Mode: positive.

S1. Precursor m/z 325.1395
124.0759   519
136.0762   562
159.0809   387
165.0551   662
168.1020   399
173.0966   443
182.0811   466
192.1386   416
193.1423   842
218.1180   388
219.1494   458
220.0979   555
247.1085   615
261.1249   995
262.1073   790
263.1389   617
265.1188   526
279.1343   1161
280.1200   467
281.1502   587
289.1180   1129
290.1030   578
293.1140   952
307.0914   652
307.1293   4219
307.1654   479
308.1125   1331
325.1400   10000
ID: Composition C15H21N2O6+; not identified further. Confidence 0.99. RT 148 s.
Annotated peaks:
  m/z 325.1400 precursor
  m/z 308.1125 C15H18NO6+ (loss of NH3)
  m/z 307.1293 C15H19N2O5+ (loss of H2O)
  m/z 293.1140 C14H17N2O5+ (loss of CH4O)
  m/z 290.1030 C15H16NO5+ (loss of H2O + NH3)
  m/z 289.1180 C15H17N2O4+ (loss of 2 H2O)
  m/z 281.1502 C14H21N2O4+ (loss of CO2)
  m/z 279.1343 C14H19N2O4+ (loss of CH2O2)
  m/z 265.1188 C13H17N2O4+ (loss of C2H4O2)
  m/z 263.1389 C14H19N2O3+ (loss of CH2O3)
  m/z 262.1073 C14H16NO4+ (loss of CH5NO2)
  m/z 247.1085 C13H15N2O3+ (loss of C2H6O3)
  m/z 220.0979 C12H14NO3+
  m/z 219.1494 C13H19N2O+
  m/z 218.1180 C13H16NO2+
  m/z 192.1386 C12H18NO+
  m/z 182.0811 C9H12NO3+
  m/z 173.0966 C12H13O+
  m/z 168.1020 C9H14NO2+
  m/z 165.0551 C9H9O3+
  m/z 159.0809 C11H11O+
  m/z 136.0762 C8H10NO+
  m/z 124.0759 C7H10NO+

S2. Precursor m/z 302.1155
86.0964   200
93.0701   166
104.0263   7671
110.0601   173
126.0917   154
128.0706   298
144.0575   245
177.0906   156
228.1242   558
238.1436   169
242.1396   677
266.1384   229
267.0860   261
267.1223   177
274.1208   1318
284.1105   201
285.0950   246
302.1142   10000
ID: Not annotated. RT 148 s.

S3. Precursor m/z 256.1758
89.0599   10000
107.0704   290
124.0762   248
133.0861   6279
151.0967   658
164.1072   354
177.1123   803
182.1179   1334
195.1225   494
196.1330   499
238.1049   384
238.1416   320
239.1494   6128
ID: [M+NH4]+ of C10H22O6: pentaethylene glycol, OCCOCCOCCOCCOCCO. Likely class: Organooxygen compounds. Confidence 0.90. RT 149 s.
Annotated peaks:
  m/z 239.1494 C10H23O6+ (loss of NH3)
  m/z 195.1225 C8H19O5+ (loss of C2H7NO)
  m/z 177.1123 C8H17O4+ (loss of C2H9NO2)
  m/z 151.0967 C6H15O4+
  m/z 133.0861 C6H13O3+
  m/z 89.0599 C4H9O2+
Chance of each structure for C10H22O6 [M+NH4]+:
  pentaethylene glycol, OCCOCCOCCOCCOCCO 90%
  other 10%

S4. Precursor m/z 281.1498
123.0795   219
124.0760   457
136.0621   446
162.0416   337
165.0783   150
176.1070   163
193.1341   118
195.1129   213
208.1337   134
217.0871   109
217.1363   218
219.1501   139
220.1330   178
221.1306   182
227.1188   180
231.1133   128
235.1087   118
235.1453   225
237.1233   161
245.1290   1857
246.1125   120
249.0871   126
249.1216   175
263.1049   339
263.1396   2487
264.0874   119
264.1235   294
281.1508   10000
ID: Ion formula probably C14H21N2O4+. Confidence 0.57. RT 152 s.
Annotated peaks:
  m/z 281.1508 precursor
  m/z 264.1235 C14H18NO4+ (loss of NH3)
  m/z 263.1396 C14H19N2O3+ (loss of H2O)
  m/z 246.1125 C14H16NO3+ (loss of H2O + NH3)
  m/z 245.1290 C14H17N2O2+ (loss of 2 H2O)
  m/z 237.1233 C12H17N2O3+ (loss of C2H4O)
  m/z 235.1453 C13H19N2O2+ (loss of CH2O2)
  m/z 235.1087 C12H15N2O3+ (loss of C2H6O)
  m/z 231.1133 C13H15N2O2+ (loss of CH6O2)
  m/z 227.1188 C14H15N2O+ (loss of 3 H2O)
  m/z 220.1330 C13H18NO2+ (loss of CH3NO2)
  m/z 219.1501 C13H19N2O+ (loss of CH2O3)
  m/z 217.0871 C13H13O3+ (loss of CH8N2O)
  m/z 208.1337 C12H18NO2+ (loss of C2H3NO2)
  m/z 195.1129 C10H15N2O2+ (loss of C4H6O2)
  m/z 193.1341 C11H17N2O+ (loss of C3H4O3)
  m/z 176.1070 C11H14NO+
  m/z 124.0760 C7H10NO+

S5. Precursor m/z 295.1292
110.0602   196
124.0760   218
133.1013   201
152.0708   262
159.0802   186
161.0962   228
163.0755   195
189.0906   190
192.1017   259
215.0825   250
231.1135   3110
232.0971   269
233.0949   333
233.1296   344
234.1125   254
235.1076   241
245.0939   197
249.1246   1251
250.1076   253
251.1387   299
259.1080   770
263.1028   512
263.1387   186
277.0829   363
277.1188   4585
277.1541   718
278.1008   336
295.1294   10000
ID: Composition C14H19N2O5+; not identified further. Confidence 1.00. RT 154 s.
Annotated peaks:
  m/z 295.1294 precursor
  m/z 277.1188 C14H17N2O4+ (loss of H2O)
  m/z 263.1028 C13H15N2O4+ (loss of CH4O)
  m/z 259.1080 C14H15N2O3+ (loss of 2 H2O)
  m/z 251.1387 C13H19N2O3+ (loss of CO2)
  m/z 250.1076 C13H16NO4+ (loss of CH3NO)
  m/z 249.1246 C13H17N2O3+ (loss of CH2O2)
  m/z 235.1076 C12H15N2O3+ (loss of C2H4O2)
  m/z 234.1125 C13H16NO3+ (loss of CH3NO2)
  m/z 233.1296 C13H17N2O2+ (loss of CH2O3)
  m/z 232.0971 C13H14NO3+ (loss of CH5NO2)
  m/z 231.1135 C13H15N2O2+ (loss of CH2O2 + H2O)
  m/z 215.0825 C12H11N2O2+ (loss of C2H8O3)
  m/z 192.1017 C11H14NO2+
  m/z 189.0906 C12H13O2+
  m/z 163.0755 C10H11O2+
  m/z 161.0962 C11H13O+
  m/z 159.0802 C11H11O+
  m/z 152.0708 C8H10NO2+
  m/z 133.1013 C10H13+
  m/z 124.0760 C7H10NO+
  m/z 110.0602 C6H8NO+

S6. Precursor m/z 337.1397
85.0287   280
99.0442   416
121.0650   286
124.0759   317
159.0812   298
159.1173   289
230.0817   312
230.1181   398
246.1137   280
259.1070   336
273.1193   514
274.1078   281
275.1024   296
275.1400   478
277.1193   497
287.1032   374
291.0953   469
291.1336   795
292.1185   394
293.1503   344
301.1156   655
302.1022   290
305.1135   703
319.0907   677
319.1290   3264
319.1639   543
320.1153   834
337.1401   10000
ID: Composition C16H21N2O6+; not identified further. Confidence 0.99. RT 154 s.
Annotated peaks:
  m/z 337.1401 precursor
  m/z 319.1290 C16H19N2O5+ (loss of H2O)
  m/z 305.1135 C15H17N2O5+ (loss of CH4O)
  m/z 302.1022 C16H16NO5+ (loss of H2O + NH3)
  m/z 293.1503 C15H21N2O4+ (loss of CO2)
  m/z 292.1185 C15H18NO5+ (loss of CH3NO)
  m/z 291.1336 C15H19N2O4+ (loss of CH2O2)
  m/z 287.1032 C15H15N2O4+ (loss of CH6O2)
  m/z 277.1193 C14H17N2O4+ (loss of C2H4O2)
  m/z 275.1400 C15H19N2O3+ (loss of CH2O3)
  m/z 275.1024 C14H15N2O4+ (loss of C2H6O2)
  m/z 274.1078 C15H16NO4+ (loss of CH5NO2)
  m/z 246.1137 C14H16NO3+ (loss of C2H5NO3)
  m/z 230.1181 C14H16NO2+
  m/z 230.0817 C13H12NO3+
  m/z 159.1173 C12H15+
  m/z 159.0812 C11H11O+
  m/z 124.0759 C7H10NO+
  m/z 121.0650 C8H9O+
  m/z 99.0442 C5H7O2+
  m/z 85.0287 C4H5O2+

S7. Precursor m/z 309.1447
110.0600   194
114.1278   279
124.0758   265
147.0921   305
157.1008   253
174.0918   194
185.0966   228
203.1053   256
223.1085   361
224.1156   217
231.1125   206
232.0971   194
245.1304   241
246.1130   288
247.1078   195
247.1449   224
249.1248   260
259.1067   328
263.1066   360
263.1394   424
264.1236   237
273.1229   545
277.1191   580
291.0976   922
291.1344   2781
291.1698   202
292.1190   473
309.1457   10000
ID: Composition C15H21N2O5+; not identified further. Confidence 1.00. RT 155 s.
Annotated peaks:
  m/z 309.1457 precursor
  m/z 292.1190 C15H18NO5+ (loss of NH3)
  m/z 291.1344 C15H19N2O4+ (loss of H2O)
  m/z 277.1191 C14H17N2O4+ (loss of CH4O)
  m/z 273.1229 C15H17N2O3+ (loss of 2 H2O)
  m/z 264.1236 C14H18NO4+ (loss of CH3NO)
  m/z 263.1394 C14H19N2O3+ (loss of CH2O2)
  m/z 247.1449 C14H19N2O2+ (loss of CH2O3)
  m/z 247.1078 C13H15N2O3+ (loss of C2H6O2)
  m/z 246.1130 C14H16NO3+ (loss of CH5NO2)
  m/z 232.0971 C13H14NO3+ (loss of C2H7NO2)
  m/z 231.1125 C13H15N2O2+ (loss of C2H6O3)
  m/z 223.1085 C11H15N2O3+ (loss of C4H6O2)
  m/z 185.0966 C13H13O+
  m/z 174.0918 C11H12NO+
  m/z 157.1008 C12H13+
  m/z 147.0921 C9H11N2+
  m/z 124.0758 C7H10NO+
  m/z 114.1278 C7H16N+
  m/z 110.0600 C6H8NO+

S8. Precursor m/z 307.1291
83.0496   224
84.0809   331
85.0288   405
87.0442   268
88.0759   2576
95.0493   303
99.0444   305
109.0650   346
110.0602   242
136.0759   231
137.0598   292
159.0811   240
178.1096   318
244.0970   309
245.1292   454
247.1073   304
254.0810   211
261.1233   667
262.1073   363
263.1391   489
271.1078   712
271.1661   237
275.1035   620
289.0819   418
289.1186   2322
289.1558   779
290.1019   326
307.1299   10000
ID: Composition C15H19N2O5+; not identified further. Confidence 0.92. RT 155 s.
Annotated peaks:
  m/z 307.1299 precursor
  m/z 290.1019 C15H16NO5+ (loss of NH3)
  m/z 289.1186 C15H17N2O4+ (loss of H2O)
  m/z 275.1035 C14H15N2O4+ (loss of CH4O)
  m/z 271.1078 C15H15N2O3+ (loss of 2 H2O)
  m/z 263.1391 C14H19N2O3+ (loss of CO2)
  m/z 262.1073 C14H16NO4+ (loss of CH3NO)
  m/z 261.1233 C14H17N2O3+ (loss of CH2O2)
  m/z 254.0810 C15H12NO3+ (loss of 2 H2O + NH3)
  m/z 247.1073 C13H15N2O3+ (loss of C2H4O2)
  m/z 245.1292 C14H17N2O2+ (loss of CH2O3)
  m/z 244.0970 C14H14NO3+ (loss of CH5NO2)
  m/z 178.1096 C10H14N2O+•
  m/z 159.0811 C11H11O+
  m/z 137.0598 C8H9O2+
  m/z 136.0759 C8H10NO+
  m/z 110.0602 C6H8NO+
  m/z 109.0650 C7H9O+
  m/z 99.0444 C5H7O2+
  m/z 95.0493 C6H7O+
  m/z 88.0759 C4H10NO+
  m/z 87.0442 C4H7O2+
  m/z 85.0288 C4H5O2+
  m/z 84.0809 C5H10N+
  m/z 83.0496 C5H7O+

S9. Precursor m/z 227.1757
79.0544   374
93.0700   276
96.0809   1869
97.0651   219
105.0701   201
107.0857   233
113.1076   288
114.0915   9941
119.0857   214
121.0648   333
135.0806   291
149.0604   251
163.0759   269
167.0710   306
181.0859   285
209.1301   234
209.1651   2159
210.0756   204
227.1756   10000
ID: Composition C12H23N2O2+; not identified further. Confidence 0.99. RT 156 s.
Annotated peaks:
  m/z 227.1756 precursor
  m/z 209.1651 C12H21N2O+ (loss of H2O)
  m/z 114.0915 C6H12NO+
  m/z 96.0809 C6H10N+

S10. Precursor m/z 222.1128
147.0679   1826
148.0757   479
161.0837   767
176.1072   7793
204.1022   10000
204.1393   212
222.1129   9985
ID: Composition C12H16NO3+; not identified further. Confidence 1.00. RT 157 s.
Annotated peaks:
  m/z 222.1129 precursor
  m/z 204.1022 C12H14NO2+ (loss of H2O)
  m/z 176.1072 C11H14NO+ (loss of CH2O2)
  m/z 148.0757 C9H10NO+ (loss of C3H6O2)
  m/z 147.0679 C9H9NO+•

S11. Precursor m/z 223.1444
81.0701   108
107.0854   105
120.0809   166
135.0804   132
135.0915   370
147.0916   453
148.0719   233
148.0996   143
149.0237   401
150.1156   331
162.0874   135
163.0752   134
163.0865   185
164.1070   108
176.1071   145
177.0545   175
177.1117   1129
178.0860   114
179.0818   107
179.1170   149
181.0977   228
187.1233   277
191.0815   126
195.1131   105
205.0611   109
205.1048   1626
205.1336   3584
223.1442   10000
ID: Composition C12H19N2O2+; not identified further. Confidence 0.91. RT 157 s.
Annotated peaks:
  m/z 223.1442 precursor
  m/z 205.1336 C12H17N2O+ (loss of H2O)
  m/z 187.1233 C12H15N2+ (loss of 2 H2O)
  m/z 181.0977 C9H13N2O2+ (loss of C3H6)
  m/z 176.1071 C11H14NO+ (loss of CH5NO)
  m/z 163.0865 C9H11N2O+ (loss of C3H8O)
  m/z 147.0916 C9H11N2+ (loss of C3H8O2)
  m/z 135.0915 C8H11N2+ (loss of C4H8O2)
  m/z 120.0809 C8H10N+

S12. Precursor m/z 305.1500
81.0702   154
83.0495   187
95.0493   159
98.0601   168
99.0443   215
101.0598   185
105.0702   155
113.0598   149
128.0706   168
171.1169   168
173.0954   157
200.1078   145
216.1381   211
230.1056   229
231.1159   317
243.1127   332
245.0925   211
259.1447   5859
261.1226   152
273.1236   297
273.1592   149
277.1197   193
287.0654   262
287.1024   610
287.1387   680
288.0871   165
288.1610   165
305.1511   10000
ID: Composition C16H21N2O4+; not identified further. Confidence 1.00. RT 158 s.
Annotated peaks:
  m/z 305.1511 precursor
  m/z 287.1387 C16H19N2O3+ (loss of H2O)
  m/z 273.1236 C15H17N2O3+ (loss of CH4O)
  m/z 259.1447 C15H19N2O2+ (loss of CH2O2)
  m/z 243.1127 C14H15N2O2+ (loss of C2H6O2)

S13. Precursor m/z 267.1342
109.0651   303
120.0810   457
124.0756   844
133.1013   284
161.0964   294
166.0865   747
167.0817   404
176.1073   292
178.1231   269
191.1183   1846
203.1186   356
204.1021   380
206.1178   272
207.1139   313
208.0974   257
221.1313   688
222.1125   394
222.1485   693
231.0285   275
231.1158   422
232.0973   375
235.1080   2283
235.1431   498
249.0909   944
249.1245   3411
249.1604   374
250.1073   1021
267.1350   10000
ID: Ion C13H19N2O4+, likely [M+H]+ of C13H18N2O4; structure open. Confidence 0.87. RT 158 s.
Annotated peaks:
  m/z 267.1350 precursor
  m/z 250.1073 C13H16NO4+ (loss of NH3)
  m/z 249.1245 C13H17N2O3+ (loss of H2O)
  m/z 235.1080 C12H15N2O3+ (loss of CH4O)
  m/z 232.0973 C13H14NO3+ (loss of H2O + NH3)
  m/z 222.1125 C12H16NO3+ (loss of CH3NO)
  m/z 208.0974 C11H14NO3+ (loss of C2H5NO)
  m/z 207.1139 C11H15N2O2+ (loss of C2H4O2)
  m/z 206.1178 C12H16NO2+ (loss of CH3NO2)
  m/z 204.1021 C12H14NO2+ (loss of CH5NO2)
  m/z 203.1186 C12H15N2O+ (loss of CH2O2 + H2O)
  m/z 191.1183 C11H15N2O+ (loss of C2H4O3)
  m/z 178.1231 C11H16NO+ (loss of C2H3NO3)
  m/z 176.1073 C11H14NO+ (loss of C2H5NO3)
  m/z 167.0817 C8H11N2O2+
  m/z 166.0865 C9H12NO2+
  m/z 161.0964 C11H13O+
  m/z 133.1013 C10H13+
  m/z 124.0756 C7H10NO+
  m/z 120.0810 C8H10N+
  m/z 109.0651 C7H9O+

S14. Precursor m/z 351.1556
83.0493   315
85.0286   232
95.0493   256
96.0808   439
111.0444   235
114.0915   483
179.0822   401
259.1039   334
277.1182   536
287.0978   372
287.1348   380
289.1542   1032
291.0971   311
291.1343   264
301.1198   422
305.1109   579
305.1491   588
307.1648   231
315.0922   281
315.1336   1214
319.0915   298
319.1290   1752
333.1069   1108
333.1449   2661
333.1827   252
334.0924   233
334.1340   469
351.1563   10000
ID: Composition C17H23N2O6+; not identified further. Confidence 0.91. RT 159 s.
Annotated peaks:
  m/z 351.1563 precursor
  m/z 333.1449 C17H21N2O5+ (loss of H2O)
  m/z 319.1290 C16H19N2O5+ (loss of CH4O)
  m/z 315.1336 C17H19N2O4+ (loss of 2 H2O)
  m/z 307.1648 C16H23N2O4+ (loss of CO2)
  m/z 305.1491 C16H21N2O4+ (loss of CH2O2)
  m/z 291.1343 C15H19N2O4+ (loss of C2H4O2)
  m/z 291.0971 C14H15N2O5+ (loss of C3H8O)
  m/z 289.1542 C16H21N2O3+ (loss of CH2O3)
  m/z 277.1182 C14H17N2O4+ (loss of C3H6O2)
  m/z 179.0822 C9H11N2O2+
  m/z 114.0915 C6H12NO+
  m/z 111.0444 C6H7O2+
  m/z 96.0808 C6H10N+
  m/z 95.0493 C6H7O+
  m/z 85.0286 C4H5O2+
  m/z 83.0493 C5H7O+

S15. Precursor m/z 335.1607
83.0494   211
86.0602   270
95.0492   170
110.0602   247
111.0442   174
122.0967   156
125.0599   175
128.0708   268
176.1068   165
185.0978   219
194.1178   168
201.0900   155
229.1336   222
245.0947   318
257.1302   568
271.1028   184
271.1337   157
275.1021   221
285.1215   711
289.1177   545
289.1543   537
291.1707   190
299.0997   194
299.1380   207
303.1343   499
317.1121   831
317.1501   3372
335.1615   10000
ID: Composition C17H23N2O5+; not identified further. Confidence 0.99. RT 165 s.
Annotated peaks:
  m/z 335.1615 precursor
  m/z 317.1501 C17H21N2O4+ (loss of H2O)
  m/z 303.1343 C16H19N2O4+ (loss of CH4O)
  m/z 291.1707 C16H23N2O3+ (loss of CO2)
  m/z 289.1543 C16H21N2O3+ (loss of CH2O2)
  m/z 275.1021 C14H15N2O4+ (loss of C3H8O)
  m/z 229.1336 C14H17N2O+
  m/z 194.1178 C11H16NO2+
  m/z 176.1068 C11H14NO+
  m/z 128.0708 C6H10NO2+
  m/z 125.0599 C7H9O2+
  m/z 122.0967 C8H12N+
  m/z 111.0442 C6H7O2+
  m/z 110.0602 C6H8NO+
  m/z 95.0492 C6H7O+
  m/z 86.0602 C4H8NO+
  m/z 83.0494 C5H7O+

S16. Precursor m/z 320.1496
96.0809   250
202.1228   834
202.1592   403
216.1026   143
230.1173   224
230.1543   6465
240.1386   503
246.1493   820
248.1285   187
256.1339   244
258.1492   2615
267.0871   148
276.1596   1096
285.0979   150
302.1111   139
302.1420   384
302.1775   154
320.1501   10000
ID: Ion C17H22NO5+, likely [M+H]+ of C17H21NO5; structure open. Confidence 0.89. RT 173 s.
Annotated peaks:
  m/z 320.1501 precursor
  m/z 276.1596 C16H22NO3+ (loss of CO2)
  m/z 258.1492 C16H20NO2+ (loss of CH2O3)
  m/z 246.1493 C15H20NO2+ (loss of C2H2O3)
  m/z 240.1386 C16H18NO+ (loss of CH4O4)
  m/z 230.1543 C15H20NO+ (loss of C2H2O4)
  m/z 202.1592 C14H20N+
  m/z 202.1228 C13H16NO+

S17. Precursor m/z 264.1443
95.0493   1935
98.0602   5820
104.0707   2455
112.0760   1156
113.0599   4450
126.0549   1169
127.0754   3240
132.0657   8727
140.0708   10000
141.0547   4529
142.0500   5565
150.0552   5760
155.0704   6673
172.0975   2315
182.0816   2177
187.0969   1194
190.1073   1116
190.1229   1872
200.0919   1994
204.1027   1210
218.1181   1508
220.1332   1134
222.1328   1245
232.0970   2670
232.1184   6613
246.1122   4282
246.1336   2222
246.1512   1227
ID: Ion C11H22NO6+, likely [M+H]+ of C11H21NO6; structure open. Confidence 0.85. RT 173 s.
Annotated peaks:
  m/z 246.1336 C11H20NO5+ (loss of H2O)
  m/z 232.1184 C10H18NO5+ (loss of CH4O)
  m/z 200.0919 C9H14NO4+ (loss of C2H8O2)
  m/z 190.1073 C8H16NO4+ (loss of C3H6O2)
  m/z 187.0969 C9H15O4+ (loss of C2H7NO2)
  m/z 182.0816 C9H12NO3+ (loss of C2H10O3)
  m/z 172.0975 C8H14NO3+ (loss of C3H8O3)
  m/z 155.0704 C8H11O3+
  m/z 150.0552 C8H8NO2+
  m/z 142.0500 C6H8NO3+
  m/z 141.0547 C7H9O3+
  m/z 140.0708 C7H10NO2+
  m/z 132.0657 C5H10NO3+
  m/z 127.0754 C7H11O2+
  m/z 126.0549 C6H8NO2+
  m/z 113.0599 C6H9O2+
  m/z 112.0760 C6H10NO+
  m/z 104.0707 C4H10NO2+
  m/z 98.0602 C5H8NO+
  m/z 95.0493 C6H7O+

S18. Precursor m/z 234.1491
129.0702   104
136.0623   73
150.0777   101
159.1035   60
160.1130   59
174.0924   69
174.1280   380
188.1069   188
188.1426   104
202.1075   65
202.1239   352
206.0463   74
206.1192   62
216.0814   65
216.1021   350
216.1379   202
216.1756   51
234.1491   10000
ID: Composition C14H20NO2+; not identified further. Confidence 0.98. RT 174 s.
Annotated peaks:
  m/z 234.1491 precursor
  m/z 216.1379 C14H18NO+ (loss of H2O)
  m/z 202.1239 C13H16NO+ (loss of CH4O)
  m/z 188.1069 C12H14NO+ (loss of C2H6O)
  m/z 174.1280 C12H16N+ (loss of C2H4O2)
  m/z 174.0924 C11H12NO+ (loss of C3H8O)
  m/z 160.1130 C11H14N+ (loss of C3H6O2)
  m/z 129.0702 C10H9+

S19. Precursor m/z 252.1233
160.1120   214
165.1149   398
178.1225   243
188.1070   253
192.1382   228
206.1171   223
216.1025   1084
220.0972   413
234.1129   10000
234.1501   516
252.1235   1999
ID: Ion C13H18NO4+, likely [M+H]+ of C13H17NO4; structure open. Confidence 0.91. RT 176 s.
Annotated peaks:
  m/z 252.1235 precursor
  m/z 234.1129 C13H16NO3+ (loss of H2O)
  m/z 220.0972 C12H14NO3+ (loss of CH4O)
  m/z 216.1025 C13H14NO2+ (loss of 2 H2O)

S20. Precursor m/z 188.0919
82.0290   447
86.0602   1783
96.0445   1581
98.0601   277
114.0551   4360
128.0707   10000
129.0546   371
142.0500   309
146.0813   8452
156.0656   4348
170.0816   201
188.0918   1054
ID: Ion C8H14NO4+, likely [M+H]+ of C8H13NO4; structure open. Confidence 0.89. RT 177 s.
Annotated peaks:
  m/z 188.0918 precursor
  m/z 156.0656 C7H10NO3+ (loss of CH4O)
  m/z 146.0813 C6H12NO3+ (loss of C2H2O)
  m/z 128.0707 C6H10NO2+ (loss of C2H4O2)
  m/z 114.0551 C5H8NO2+ (loss of C3H6O2)
  m/z 96.0445 C5H6NO+ (loss of C3H8O3)
  m/z 86.0602 C4H8NO+
  m/z 82.0290 C4H4NO+
Chance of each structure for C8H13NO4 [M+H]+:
  methyl (2S,4R)-1-acetyl-4-hydroxypyrrolidine-2-carboxylate, COC(=O)C1CC(O)CN1C(C)=O 8%
  methyl (Z)-2-acetamido-4-methoxybut-2-enoate, COCC=C(NC(C)=O)C(=O)OC 6%
  other 86%

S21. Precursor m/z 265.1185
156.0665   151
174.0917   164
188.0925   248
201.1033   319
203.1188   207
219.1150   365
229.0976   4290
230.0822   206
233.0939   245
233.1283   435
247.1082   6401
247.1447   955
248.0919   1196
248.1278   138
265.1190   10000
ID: Composition C13H17N2O4+; not identified further. Confidence 1.00. RT 177 s.
Annotated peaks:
  m/z 265.1190 precursor
  m/z 248.0919 C13H14NO4+ (loss of NH3)
  m/z 247.1082 C13H15N2O3+ (loss of H2O)
  m/z 229.0976 C13H13N2O2+ (loss of 2 H2O)
  m/z 201.1033 C12H13N2O+ (loss of CH2O2 + H2O)

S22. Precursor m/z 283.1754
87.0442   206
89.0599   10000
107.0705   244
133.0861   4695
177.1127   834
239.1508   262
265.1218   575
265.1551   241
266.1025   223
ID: Hexaethylene glycol, C12H26O7, [M+H]+, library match (level 2). SMILES OCCOCCOCCOCCOCCOCCO. Belongs to Organic oxygen compounds / Organooxygen compounds. RT 177 s.
Annotated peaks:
  m/z 177.1127 C8H17O4+
  m/z 133.0861 C6H13O3+
  m/z 89.0599 C4H9O2+
  m/z 87.0442 C4H7O2+

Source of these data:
Source given for the study: environmental samples
MS platform: Q Exactive
Material: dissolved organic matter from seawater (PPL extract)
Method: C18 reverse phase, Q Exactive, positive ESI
Extract: solid phase extraction (PPL), methanol
Data set: Lab ETNP 2017 and 2018
Repository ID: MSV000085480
